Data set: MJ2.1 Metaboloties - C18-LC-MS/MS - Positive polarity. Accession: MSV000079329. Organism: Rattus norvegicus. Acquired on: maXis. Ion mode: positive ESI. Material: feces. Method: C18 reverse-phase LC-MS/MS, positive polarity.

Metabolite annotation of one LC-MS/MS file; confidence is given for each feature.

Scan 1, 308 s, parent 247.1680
**large (over 40%)** 247.1691 [C16H23O2+ (precursor)],187.1481 [C14H19+],119.0855 [C9H11+]
**medium (10 to 40%)** 105.0699 [C8H9+],147.1168 [C11H15+],133.1011 [C10H13+],211.1481 [C16H19+],229.1589 [C16H21O+],95.0855 [C7H11+],81.0700 [C6H9+],145.1012 [C11H13+],124.0869,101.0597 [C5H9O2+],159.1169 [C12H15+],169.1011 [C13H13+],185.1323 [C14H17+],131.0854 [C10H11+],107.0855 [C8H11+]
**small (up to 10%)** 55.0547 [C4H7+],93.0698 [C7H9+],121.1010 [C9H13+],187.1125 [C13H15O+]
ID: The ion is C16H23O2+. Estimated probability 1.00.

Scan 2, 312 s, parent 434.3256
**large (over 40%)** 357.2785 [C24H37O2+]
**medium (10 to 40%)** 81.0699 [C6H9+],60.0447 [C2H6NO+],161.1324 [C12H17+],95.0855 [C7H11+],415.3196,109.1009 [C8H13+],135.1165 [C10H15+],191.1063 [C12H15O2+],107.0857 [C8H11+],397.3109,147.1166 [C11H15+],121.1010 [C9H13+],137.0457,358.2800,339.2680 [C24H35O+],175.1118 [C12H15O+],159.1169 [C12H15+],175.1481 [C13H19+],93.0699 [C7H9+],173.0963 [C12H13O+],69.0701 [C5H9+]
ID: Tentative composition C26H44NO4+. Estimated probability 0.53.
Possible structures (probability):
- CC(=O)OC1CCC2(C)C(=CCC3C2CCC2(C)C(C(C)CCC(=O)O)CCC32)C1 as [M+NH4]+: 0.10
- CC(=O)NC1CC2CC(O)CCC2(C)C2CCC3(C)C(C(C)CCC(=O)O)CCC3C12 as [M+H]+: 0.04
- something else: 0.86

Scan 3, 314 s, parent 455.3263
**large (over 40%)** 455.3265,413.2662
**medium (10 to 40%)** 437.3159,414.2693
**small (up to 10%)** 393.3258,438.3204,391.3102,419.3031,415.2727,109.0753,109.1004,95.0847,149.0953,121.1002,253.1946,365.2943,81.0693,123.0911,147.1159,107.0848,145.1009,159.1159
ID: Not annotated.

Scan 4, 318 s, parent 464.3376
**large (over 40%)** 464.3384 [C27H46NO5+ (precursor)]
**medium (10 to 40%)** 294.2420 [C18H32NO2+],81.0700 [C6H9+],93.0698 [C7H9+],149.0961 [C10H13O+],107.0855 [C8H11+],95.0853 [C7H11+],109.1012 [C8H13+],159.1158,428.3035,147.1173 [C11H15+],121.1015 [C9H13+],149.1331 [C11H17+],69.0704 [C5H9+],446.3151
**small (up to 10%)** 309.2589,145.1016 [C11H13+],75.0267,133.1013 [C10H13+],276.2336 [C18H30NO+],119.0860 [C9H11+],337.2509 [C24H33O+]
ID: The ion is C27H46NO5+. Estimated probability 0.91.

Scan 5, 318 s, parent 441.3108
**large (over 40%)** 441.3111 [C27H41N2O3+ (precursor)],423.2989 [C27H39N2O2+]
**small (up to 10%)** 424.3018,149.0965 [C10H13O+],379.3089,109.1010 [C8H13+],81.0700 [C6H9+],405.2875,95.0855 [C7H11+],159.1168 [C12H15+],377.2938 [C26H37N2+],109.0759 [C6H9N2+],93.0700 [C7H9+],145.1007,133.1011,69.0702,135.1166,161.1318,429.2332,213.1647,67.0546,123.1164
ID: Level 4: C27H40N2O3 | [M+H]+.

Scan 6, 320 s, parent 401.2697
**large (over 40%)** 383.2579
**medium (10 to 40%)** 355.2626,365.2493 [C25H33O2+],95.0856 [C7H11+],384.2623,401.2681 [C25H37O4+ (precursor)],81.0699 [C6H9+]
**small (up to 10%)** 147.1168 [C11H15+],337.2513,121.1010 [C9H13+],109.1013 [C8H13+],93.0700 [C7H9+],105.0696 [C8H9+],123.1165,119.0858 [C9H11+],107.0854 [C8H11+],347.2372,239.1436,133.1012 [C10H13+],383.3029,159.1167 [C12H15+],211.1483
ID: Level 3: related to the [M+H]+ ion of a known compound, COC(=O)CCC(C)C1CCC2C3CC(=O)C4CC(O)CCC4(C)C3CCC12C, with -H4 (-4.0313 Da). That gives C25H36O4 ([M+H]+). The scaffold is a hypothesis.

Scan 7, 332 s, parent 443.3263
**large (over 40%)** 425.3159 [C27H41N2O2+],443.3276 [C27H43N2O3+ (precursor)]
**medium (10 to 40%)** 426.3194
**small (up to 10%)** 407.3025,149.0958 [C10H13O+],81.0699,109.0759,109.1011,121.1010,95.0853,95.0603,107.0853,161.1328,159.1175,97.0759
ID: The ion is best explained as C27H43N2O3+.

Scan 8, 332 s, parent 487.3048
**large (over 40%)** 469.2959 [C29H41O5+],469.3462,193.0860 [C11H13O3+]
**medium (10 to 40%)** 205.0859 [C12H13O3+],451.2831 [C29H39O4+],470.2899,159.1169 [C12H15+],433.2739 [C29H37O3+],81.0700 [C6H9+],95.0854 [C7H11+]
**small (up to 10%)** 147.1171 [C11H15+],353.2470 [C24H33O2+],470.3599,145.1012 [C11H13+],121.1011 [C9H13+],133.1010 [C10H13+],135.1169 [C10H15+],107.0854 [C8H11+],179.0701 [C10H11O3+],395.2602,131.0853 [C10H11+],93.0696 [C7H9+]
ID: The ion is C29H43O6+. Estimated probability 0.99.
Possible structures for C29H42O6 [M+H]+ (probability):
- Kendomycin, CC1=CC(C)CCC2OC(C3=C(O)C(=O)C(C)=C4OC(O)(C=C43)C(C)CC(C)C1)C(C)C(O)C2C: 0.12
- something else: 0.88

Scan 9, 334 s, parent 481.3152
**large (over 40%)** 149.0960 [C10H13O+]
**medium (10 to 40%)** 189.1273 [C13H17O+],399.2890 [C26H39O3+],291.1952 [C18H27O3+],153.0909 [C9H13O2+],81.0699 [C6H9+]
**small (up to 10%)** 175.1118 [C12H15O+],109.1012 [C8H13+],93.0696 [C7H9+],95.0854 [C7H11+],135.0804 [C9H11O+],381.2768 [C26H37O2+],83.0854 [C6H11+],69.0703 [C5H9+],119.0854,149.1324,445.2929,107.0853,265.2147,205.1938,123.1167,382.2838
ID: The ion is C27H45O7+. Estimated probability 0.96.

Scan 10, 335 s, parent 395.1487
**large (over 40%)** 107.0491 [C7H7O+],195.0651 [C10H11O4+],301.1064 [C17H17O5+]
**medium (10 to 40%)** 153.0546 [C8H9O3+],289.1055,183.0650 [C9H11O4+],177.0545 [C10H9O3+],207.0650 [C11H11O4+]
**small (up to 10%)** 85.0282,201.1639,141.0549,256.9937,194.7912,95.0853,81.0701,109.1010
ID: The ion is C23H23O6+. Class: Diarylheptanoids. Estimated probability 1.00.

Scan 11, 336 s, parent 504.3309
**large (over 40%)** 486.3205 [C29H44NO5+]
**medium (10 to 40%)** 114.0549 [C5H8NO2+],468.3110 [C29H42NO4+],450.3012 [C29H40NO3+],456.3122 [C28H42NO4+],469.2997,355.2615 [C24H35O2+],438.3025 [C28H40NO3+],95.0857 [C7H11+],451.2863 [C29H39O4+]
**small (up to 10%)** 487.3257,421.2764,152.0705 [C8H10NO2+],133.1014 [C10H13+],107.0856 [C8H11+],121.1010 [C9H13+],86.0601 [C4H8NO+],119.0855 [C9H11+],159.1175 [C12H15+],81.0700 [C6H9+],444.3109 [C27H42NO4+],211.1483 [C16H19+]
ID: The ion is C29H46NO6+. Estimated probability 0.99.

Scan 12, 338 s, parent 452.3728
**large (over 40%)** 381.3147 [C27H41O+],399.3255 [C27H43O2+]
**medium (10 to 40%)** 95.0854 [C7H11+],251.1784,417.3352 [C27H45O3+],109.1013 [C8H13+],169.1010 [C13H13+],363.3054 [C27H39+],145.1014 [C11H13+],382.3166,121.1013 [C9H13+],81.0697 [C6H9+],213.1632 [C16H21+]
**small (up to 10%)** 119.0853 [C9H11+],398.3157,225.1644 [C17H21+],93.0698 [C7H9+],281.2265,107.0851 [C8H11+],149.1318 [C11H17+],133.1011 [C10H13+],159.1167 [C12H15+]
ID: Likely formula C27H46O4 ([M+NH4]+, ion C27H50NO4+). Class: Steroids and steroid derivatives. Estimated probability 0.88.
Possible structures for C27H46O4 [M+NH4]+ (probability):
- CC(CO)CCCC(C)C1CCC2C3C(O)C=C4CC(O)CCC4(C)C3CC(O)C12C: 0.08
- 5-Cholestene-3beta,7alpha,12alpha,25-tetrol, CC(CCCC(C)(C)O)C1CCC2C3C(O)C=C4CC(O)CCC4(C)C3CC(O)C12C: 0.05
- something else: 0.87
